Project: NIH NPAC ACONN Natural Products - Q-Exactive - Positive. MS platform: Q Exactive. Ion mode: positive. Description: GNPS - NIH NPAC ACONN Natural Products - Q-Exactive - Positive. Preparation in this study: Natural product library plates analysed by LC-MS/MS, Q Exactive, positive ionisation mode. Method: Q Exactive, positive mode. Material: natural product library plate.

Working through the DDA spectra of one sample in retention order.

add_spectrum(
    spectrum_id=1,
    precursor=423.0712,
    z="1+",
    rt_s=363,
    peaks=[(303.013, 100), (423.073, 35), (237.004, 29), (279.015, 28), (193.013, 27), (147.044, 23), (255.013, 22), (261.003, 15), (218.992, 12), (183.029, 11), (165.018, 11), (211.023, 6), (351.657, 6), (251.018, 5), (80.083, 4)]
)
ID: Unassigned.

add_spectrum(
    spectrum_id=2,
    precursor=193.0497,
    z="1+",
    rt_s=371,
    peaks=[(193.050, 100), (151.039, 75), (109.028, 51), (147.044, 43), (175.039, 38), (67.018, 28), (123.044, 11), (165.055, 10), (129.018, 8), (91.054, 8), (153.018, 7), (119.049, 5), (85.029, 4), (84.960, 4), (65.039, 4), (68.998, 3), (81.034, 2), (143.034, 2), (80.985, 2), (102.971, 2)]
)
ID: Ion C10H9O4+, likely [M+H]+ of C10H8O4; structure open.
Chance of each structure for C10H8O4 [M+H]+: 2,7-dimethylpyrano[3,2-c]pyran-4,5-dione, Cc1cc2oc(C)cc(=O)c2c(=O)o1: 8%; 2,3-diacetylcyclohexa-2,5-diene-1,4-dione, CC(=O)C1=C(C(C)=O)C(=O)C=CC1=O: 4%; Noreugenin, Cc1cc(=O)c2c(O)cc(O)cc2o1: 3%; not listed: 85%
Fragment ions: 65.039 C5H5+; 67.018 C4H3O+; 85.029 C4H5O2+; 91.054 C7H7+; 109.028 C6H5O2+ loss of C4H4O2; 119.049 C8H7O+ loss of C2H2O3; 123.044 C7H7O2+ loss of C3H2O2; 129.018 C5H5O4+ loss of C5H4; 147.044 C9H7O2+ loss of CH2O2; 151.039 C8H7O3+ loss of C2H2O; 153.018 C7H5O4+ loss of C3H4; 165.055 C9H9O3+ loss of CO; 175.039 C10H7O3+ loss of H2O; 193.050 C10H9O4+ precursor

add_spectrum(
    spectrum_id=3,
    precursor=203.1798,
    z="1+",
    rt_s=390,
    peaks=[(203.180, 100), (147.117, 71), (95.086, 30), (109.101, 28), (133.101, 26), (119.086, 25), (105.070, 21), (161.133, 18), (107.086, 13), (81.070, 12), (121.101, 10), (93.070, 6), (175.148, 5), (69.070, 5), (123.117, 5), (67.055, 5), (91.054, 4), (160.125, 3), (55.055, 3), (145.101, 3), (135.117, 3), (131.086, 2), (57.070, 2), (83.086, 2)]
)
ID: The ion is C15H23+.
Fragment ions: 55.055 C4H7+; 67.055 C5H7+; 69.070 C5H9+; 81.070 C6H9+; 91.054 C7H7+; 93.070 C7H9+; 95.086 C7H11+; 105.070 C8H9+ loss of C7H14; 107.086 C8H11+ loss of C7H12; 109.101 C8H13+ loss of C7H10; 119.086 C9H11+ loss of C6H12; 121.101 C9H13+ loss of C6H10; 123.117 C9H15+ loss of C6H8; 133.101 C10H13+ loss of C5H10; 145.101 C11H13+ loss of C4H10; 147.117 C11H15+ loss of C4H8; 161.133 C12H17+ loss of C3H6; 175.148 C13H19+ loss of C2H4; 203.180 C15H23+ precursor

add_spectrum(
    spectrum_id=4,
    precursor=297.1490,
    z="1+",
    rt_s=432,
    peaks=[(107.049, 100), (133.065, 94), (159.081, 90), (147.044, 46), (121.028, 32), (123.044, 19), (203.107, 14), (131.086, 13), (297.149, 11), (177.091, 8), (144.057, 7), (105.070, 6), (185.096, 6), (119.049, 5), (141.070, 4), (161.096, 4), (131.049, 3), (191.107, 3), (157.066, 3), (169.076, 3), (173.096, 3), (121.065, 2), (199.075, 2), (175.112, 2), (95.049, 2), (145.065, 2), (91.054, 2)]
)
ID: Ion C19H21O3+, likely [M+H]+ of C19H20O3; structure open.
Fragment ions: 105.070 C8H9+; 107.049 C7H7O+; 119.049 C8H7O+; 121.028 C7H5O2+; 123.044 C7H7O2+; 131.086 C10H11+; 133.065 C9H9O+; 147.044 C9H7O2+; 159.081 C11H11O+; 177.091 C11H13O2+; 185.096 C13H13O+; 203.107 C13H15O2+ loss of C6H6O; 297.149 C19H21O3+ precursor

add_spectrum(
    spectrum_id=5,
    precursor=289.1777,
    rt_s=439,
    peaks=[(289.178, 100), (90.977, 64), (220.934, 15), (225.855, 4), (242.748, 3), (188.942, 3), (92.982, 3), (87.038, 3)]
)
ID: No confident match or formula.

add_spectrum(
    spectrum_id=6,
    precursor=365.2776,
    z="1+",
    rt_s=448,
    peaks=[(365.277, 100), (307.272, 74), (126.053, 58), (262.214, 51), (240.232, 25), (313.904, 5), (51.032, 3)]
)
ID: Lauramidopropyl betaine, CCCCCCCCCCCC(=O)NCCC[N+](C)(C)CC(=O)[O-] or a close isomer (C19H38N2O3, [M+Na]+).
Chance of each structure for C19H38N2O3 [M+Na]+: Lauramidopropyl betaine, CCCCCCCCCCCC(=O)NCCC[N+](C)(C)CC(=O)[O-]: 94%; not listed: 6%
Fragment ions: 126.053 C4H9NNaO2+; 240.232 C15H30NO+; 262.214 C15H29NNaO+; 307.272 C17H36N2NaO+ loss of C2H2O2; 365.277 C19H38N2NaO3+ precursor

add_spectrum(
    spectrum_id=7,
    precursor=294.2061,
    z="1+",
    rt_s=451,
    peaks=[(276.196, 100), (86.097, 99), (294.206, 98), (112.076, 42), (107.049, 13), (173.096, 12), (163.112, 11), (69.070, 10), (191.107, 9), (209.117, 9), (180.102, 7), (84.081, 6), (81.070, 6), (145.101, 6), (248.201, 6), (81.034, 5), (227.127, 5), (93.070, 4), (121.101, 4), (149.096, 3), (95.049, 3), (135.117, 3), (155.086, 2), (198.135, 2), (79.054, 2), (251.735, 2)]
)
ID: The ion is C17H28NO3+.
Fragment ions: 69.070 C5H9+; 81.034 C5H5O+; 81.070 C6H9+; 84.081 C5H10N+; 86.097 C5H12N+; 93.070 C7H9+; 107.049 C7H7O+; 112.076 C6H10NO+; 121.101 C9H13+; 145.101 C11H13+; 163.112 C11H15O+; 180.102 C10H14NO2+; 191.107 C12H15O2+; 209.117 C12H17O3+ loss of C5H11N; 248.201 C16H26NO+ loss of CH2O2; 276.196 C17H26NO2+ loss of H2O; 294.206 C17H28NO3+ precursor

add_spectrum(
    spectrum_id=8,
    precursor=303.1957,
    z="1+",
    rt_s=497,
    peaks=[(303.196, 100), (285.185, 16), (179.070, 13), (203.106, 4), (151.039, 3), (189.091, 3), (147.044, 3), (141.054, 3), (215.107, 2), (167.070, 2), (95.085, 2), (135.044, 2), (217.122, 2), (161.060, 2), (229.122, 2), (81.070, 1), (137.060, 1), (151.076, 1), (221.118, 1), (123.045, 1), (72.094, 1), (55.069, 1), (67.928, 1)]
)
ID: The ion is C19H27O3+.
Fragment ions: 81.070 C6H9+; 95.085 C7H11+; 123.045 C7H7O2+; 135.044 C8H7O2+; 137.060 C8H9O2+; 141.054 C7H9O3+; 147.044 C9H7O2+; 151.039 C8H7O3+; 151.076 C9H11O2+; 161.060 C10H9O2+; 167.070 C9H11O3+; 179.070 C10H11O3+; 189.091 C12H13O2+; 203.106 C13H15O2+; 215.107 C14H15O2+ loss of C5H12O; 217.122 C14H17O2+ loss of C5H10O; 229.122 C15H17O2+ loss of C4H10O; 285.185 C19H25O2+ loss of H2O; 303.196 C19H27O3+ precursor

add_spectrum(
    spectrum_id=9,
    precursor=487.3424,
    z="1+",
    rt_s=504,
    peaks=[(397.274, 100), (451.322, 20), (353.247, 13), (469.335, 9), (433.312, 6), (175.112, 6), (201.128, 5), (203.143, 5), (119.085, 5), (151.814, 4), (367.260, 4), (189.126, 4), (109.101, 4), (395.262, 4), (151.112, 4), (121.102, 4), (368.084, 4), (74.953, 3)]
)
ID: Neutral formula C30H46O5 ([M+H]+); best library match 11-Anhydro-16-oxoalisol A, SMILES CC(CC(O)C(O)C(C)(C)O)C1=C2C=CC3C4(C)CCC(=O)C(C)(C)C4CCC3(C)C2(C)CC1=O.
Fragment ions: 119.085 C9H11+; 175.112 C12H15O+; 201.128 C14H17O+; 203.143 C14H19O+; 353.247 C24H33O2+; 397.274 C26H37O3+ loss of C4H10O2; 451.322 C30H43O3+ loss of 2 H2O

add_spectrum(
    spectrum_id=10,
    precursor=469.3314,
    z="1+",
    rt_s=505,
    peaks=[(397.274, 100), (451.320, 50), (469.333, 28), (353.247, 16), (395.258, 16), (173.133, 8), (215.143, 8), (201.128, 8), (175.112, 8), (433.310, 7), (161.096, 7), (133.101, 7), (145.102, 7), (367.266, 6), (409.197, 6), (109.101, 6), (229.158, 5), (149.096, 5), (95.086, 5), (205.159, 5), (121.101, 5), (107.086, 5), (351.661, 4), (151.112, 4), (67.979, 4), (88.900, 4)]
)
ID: The ion is C30H45O4+.
Fragment ions: 95.086 C7H11+; 107.086 C8H11+; 109.101 C8H13+; 121.101 C9H13+; 133.101 C10H13+; 145.102 C11H13+; 149.096 C10H13O+; 151.112 C10H15O+; 161.096 C11H13O+; 173.133 C13H17+; 175.112 C12H15O+; 201.128 C14H17O+; 205.159 C14H21O+; 215.143 C15H19O+; 229.158 C16H21O+; 353.247 C24H33O2+; 395.258 C26H35O3+ loss of C4H10O; 397.274 C26H37O3+ loss of C4H8O; 433.310 C30H41O2+ loss of 2 H2O; 451.320 C30H43O3+ loss of H2O; 469.333 C30H45O4+ precursor

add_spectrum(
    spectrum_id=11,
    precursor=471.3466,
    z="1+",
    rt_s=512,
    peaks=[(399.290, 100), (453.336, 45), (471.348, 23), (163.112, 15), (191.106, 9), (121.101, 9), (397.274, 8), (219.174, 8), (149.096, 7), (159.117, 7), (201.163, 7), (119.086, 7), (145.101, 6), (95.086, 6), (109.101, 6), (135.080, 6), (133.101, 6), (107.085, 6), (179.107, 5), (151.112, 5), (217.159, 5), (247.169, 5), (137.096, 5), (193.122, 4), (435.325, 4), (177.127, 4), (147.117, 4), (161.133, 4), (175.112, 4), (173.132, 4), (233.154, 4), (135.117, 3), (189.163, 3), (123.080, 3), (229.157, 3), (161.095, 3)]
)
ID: The ion is C30H47O4+.
Fragment ions: 95.086 C7H11+; 107.085 C8H11+; 109.101 C8H13+; 119.086 C9H11+; 121.101 C9H13+; 133.101 C10H13+; 135.080 C9H11O+; 137.096 C9H13O+; 145.101 C11H13+; 149.096 C10H13O+; 151.112 C10H15O+; 159.117 C12H15+; 163.112 C11H15O+; 179.107 C11H15O2+; 191.106 C12H15O2+; 193.122 C12H17O2+; 201.163 C15H21+; 217.159 C15H21O+; 219.174 C15H23O+; 247.169 C16H23O2+; 397.274 C26H37O3+ loss of C4H10O; 399.290 C26H39O3+ loss of C4H8O; 435.325 C30H43O2+ loss of 2 H2O; 453.336 C30H45O3+ loss of H2O; 471.348 C30H47O4+ precursor

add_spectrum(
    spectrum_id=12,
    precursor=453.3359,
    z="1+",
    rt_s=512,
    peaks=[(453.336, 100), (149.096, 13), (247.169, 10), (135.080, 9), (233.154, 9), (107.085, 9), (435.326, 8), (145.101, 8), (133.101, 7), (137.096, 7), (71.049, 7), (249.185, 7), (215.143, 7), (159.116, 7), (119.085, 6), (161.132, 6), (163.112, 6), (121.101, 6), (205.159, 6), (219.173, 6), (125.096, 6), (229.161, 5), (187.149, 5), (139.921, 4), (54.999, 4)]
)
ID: The ion is C30H45O3+.
Fragment ions: 71.049 C4H7O+; 107.085 C8H11+; 119.085 C9H11+; 121.101 C9H13+; 125.096 C8H13O+; 133.101 C10H13+; 135.080 C9H11O+; 137.096 C9H13O+; 145.101 C11H13+; 149.096 C10H13O+; 159.116 C12H15+; 161.132 C12H17+; 163.112 C11H15O+; 205.159 C14H21O+; 215.143 C15H19O+; 233.154 C15H21O2+; 247.169 C16H23O2+; 249.185 C16H25O2+; 435.326 C30H43O2+ loss of H2O; 453.336 C30H45O3+ precursor

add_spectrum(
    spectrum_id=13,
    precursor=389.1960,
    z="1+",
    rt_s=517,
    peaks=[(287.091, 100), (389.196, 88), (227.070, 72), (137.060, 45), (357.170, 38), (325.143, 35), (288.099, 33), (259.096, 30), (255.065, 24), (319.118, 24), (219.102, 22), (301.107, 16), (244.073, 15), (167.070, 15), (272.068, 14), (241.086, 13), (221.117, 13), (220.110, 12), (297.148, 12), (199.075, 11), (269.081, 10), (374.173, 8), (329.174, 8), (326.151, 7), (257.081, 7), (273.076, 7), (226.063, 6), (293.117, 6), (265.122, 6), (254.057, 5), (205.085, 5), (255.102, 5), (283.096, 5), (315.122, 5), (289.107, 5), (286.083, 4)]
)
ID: [M+H]+, C22H28O6, COc1c(O)cc2c(c1OC)-c1c(cc(O)c(OC)c1OC)CC(C)C(C)C2, Gomisin J [level 2].
Fragment ions: 137.060 C8H9O2+; 167.070 C9H11O3+; 199.075 C13H11O2+; 205.085 C12H13O3+; 219.102 C13H15O3+; 220.110 C13H16O3+•; 221.117 C13H17O3+; 227.070 C14H11O3+; 241.086 C15H13O3+; 244.073 C14H12O4+•; 255.102 C16H15O3+; 257.081 C15H13O4+; 259.096 C15H15O4+; 272.068 C15H12O5+•; 273.076 C15H13O5+; 287.091 C16H15O5+; 288.099 C16H16O5+•; 289.107 C16H17O5+; 293.117 C19H17O3+ loss of C3H12O3; 297.148 C19H21O3+ loss of C3H8O3; 301.107 C17H17O5+ loss of C5H12O; 315.122 C18H19O5+ loss of C4H10O; 319.118 C17H19O6+ loss of C5H10; 325.143 C20H21O4+ loss of C2H8O2; 329.174 C20H25O4+ loss of C2H4O2; 357.170 C21H25O5+ loss of CH4O; 389.196 C22H29O6+ precursor

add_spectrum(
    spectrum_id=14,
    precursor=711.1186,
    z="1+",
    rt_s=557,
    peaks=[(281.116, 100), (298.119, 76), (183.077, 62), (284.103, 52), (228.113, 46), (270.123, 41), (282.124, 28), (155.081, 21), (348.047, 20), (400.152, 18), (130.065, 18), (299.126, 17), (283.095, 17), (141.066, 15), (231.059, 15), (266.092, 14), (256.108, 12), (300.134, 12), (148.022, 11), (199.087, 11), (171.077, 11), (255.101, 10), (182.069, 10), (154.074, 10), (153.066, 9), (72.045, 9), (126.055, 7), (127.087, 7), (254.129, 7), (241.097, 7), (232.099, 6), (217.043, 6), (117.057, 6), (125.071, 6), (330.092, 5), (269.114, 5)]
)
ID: The ion is C21H29N8O16P2+.
Fragment ions: 72.045 C3H6NO+; 125.071 C6H9N2O+; 126.055 C6H8NO2+; 127.087 C6H11N2O+; 141.066 C6H9N2O2+; 171.077 C7H11N2O3+; 182.069 C4H13N3O3P+; 183.077 C8H11N2O3+

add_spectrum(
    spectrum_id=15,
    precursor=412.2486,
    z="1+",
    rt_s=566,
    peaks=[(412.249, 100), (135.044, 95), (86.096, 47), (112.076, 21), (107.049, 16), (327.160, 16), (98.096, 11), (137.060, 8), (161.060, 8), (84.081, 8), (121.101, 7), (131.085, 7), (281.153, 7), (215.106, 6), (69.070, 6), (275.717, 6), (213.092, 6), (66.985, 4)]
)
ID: Ion C25H34NO4+, likely [M+H]+ of C25H33NO4; structure open. Class: Benzodioxoles.
Fragment ions: 69.070 C5H9+; 84.081 C5H10N+; 86.096 C5H12N+; 98.096 C6H12N+; 107.049 C7H7O+; 112.076 C6H10NO+; 121.101 C9H13+; 131.085 C10H11+; 135.044 C8H7O2+; 137.060 C8H9O2+; 161.060 C10H9O2+; 215.106 C14H15O2+; 281.153 C19H21O2+; 412.249 C25H34NO4+ precursor

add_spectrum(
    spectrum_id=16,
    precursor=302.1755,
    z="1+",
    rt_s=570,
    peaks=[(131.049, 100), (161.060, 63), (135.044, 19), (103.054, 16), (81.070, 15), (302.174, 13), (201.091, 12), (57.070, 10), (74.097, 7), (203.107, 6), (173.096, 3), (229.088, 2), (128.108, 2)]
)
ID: The ion is C18H24NO3+.
Fragment ions: 57.070 C4H9+; 74.097 C4H12N+; 81.070 C6H9+; 103.054 C8H7+; 131.049 C9H7O+; 135.044 C8H7O2+; 161.060 C10H9O2+; 201.091 C13H13O2+; 203.107 C13H15O2+ loss of C5H9NO; 302.174 C18H24NO3+ precursor

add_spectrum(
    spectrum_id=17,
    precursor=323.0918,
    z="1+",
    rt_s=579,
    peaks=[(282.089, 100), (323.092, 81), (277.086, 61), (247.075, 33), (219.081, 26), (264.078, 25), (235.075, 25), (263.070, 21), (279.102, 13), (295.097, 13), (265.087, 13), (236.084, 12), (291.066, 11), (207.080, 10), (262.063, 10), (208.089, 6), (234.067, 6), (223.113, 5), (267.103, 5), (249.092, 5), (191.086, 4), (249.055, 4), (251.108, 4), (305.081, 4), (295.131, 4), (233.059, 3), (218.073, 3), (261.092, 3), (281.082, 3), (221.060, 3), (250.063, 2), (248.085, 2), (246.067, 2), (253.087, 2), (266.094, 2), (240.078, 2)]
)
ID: The ion is C19H15O5+.
Fragment ions: 191.086 C15H11+; 207.080 C15H11O+; 219.081 C16H11O+; 223.113 C16H15O+ loss of C3O4; 235.075 C16H11O2+ loss of C3H4O3; 236.084 C16H12O2+•; 247.075 C17H11O2+ loss of C2H4O3; 249.092 C17H13O2+ loss of C2H2O3; 263.070 C17H11O3+ loss of C2H4O2; 264.078 C17H12O3+•; 265.087 C17H13O3+ loss of C2H2O2; 277.086 C18H13O3+ loss of CH2O2; 279.102 C18H15O3+ loss of CO2; 282.089 C17H14O4+•; 291.066 C18H11O4+ loss of CH4O; 295.097 C18H15O4+ loss of CO; 323.092 C19H15O5+ precursor

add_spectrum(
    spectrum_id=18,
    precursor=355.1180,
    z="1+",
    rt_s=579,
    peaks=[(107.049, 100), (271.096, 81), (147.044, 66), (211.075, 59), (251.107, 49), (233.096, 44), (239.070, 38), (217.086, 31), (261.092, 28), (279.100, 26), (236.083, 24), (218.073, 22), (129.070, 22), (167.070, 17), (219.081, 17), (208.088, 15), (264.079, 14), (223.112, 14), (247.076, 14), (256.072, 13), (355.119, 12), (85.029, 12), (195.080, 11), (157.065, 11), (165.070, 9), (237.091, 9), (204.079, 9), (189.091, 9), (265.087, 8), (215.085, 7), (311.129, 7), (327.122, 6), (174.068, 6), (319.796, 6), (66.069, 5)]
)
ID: The ion is C20H19O6+.
Fragment ions: 85.029 C4H5O2+; 107.049 C7H7O+; 129.070 C10H9+; 147.044 C9H7O2+; 157.065 C11H9O+; 165.070 C13H9+; 167.070 C9H11O3+; 189.091 C12H13O2+; 195.080 C14H11O+; 208.088 C15H12O+•; 211.075 C14H11O2+; 215.085 C17H11+; 217.086 C13H13O3+; 218.073 C16H10O+•; 219.081 C16H11O+; 223.112 C16H15O+; 233.096 C17H13O+; 236.083 C16H12O2+•; 237.091 C16H13O2+; 239.070 C15H11O3+; 247.076 C17H11O2+; 251.107 C17H15O2+; 256.072 C15H12O4+•; 264.079 C17H12O3+•; 265.087 C17H13O3+ loss of C3H6O3; 271.096 C16H15O4+ loss of C4H4O2; 311.129 C19H19O4+ loss of CO2; 327.122 C19H19O5+ loss of CO; 355.119 C20H19O6+ precursor
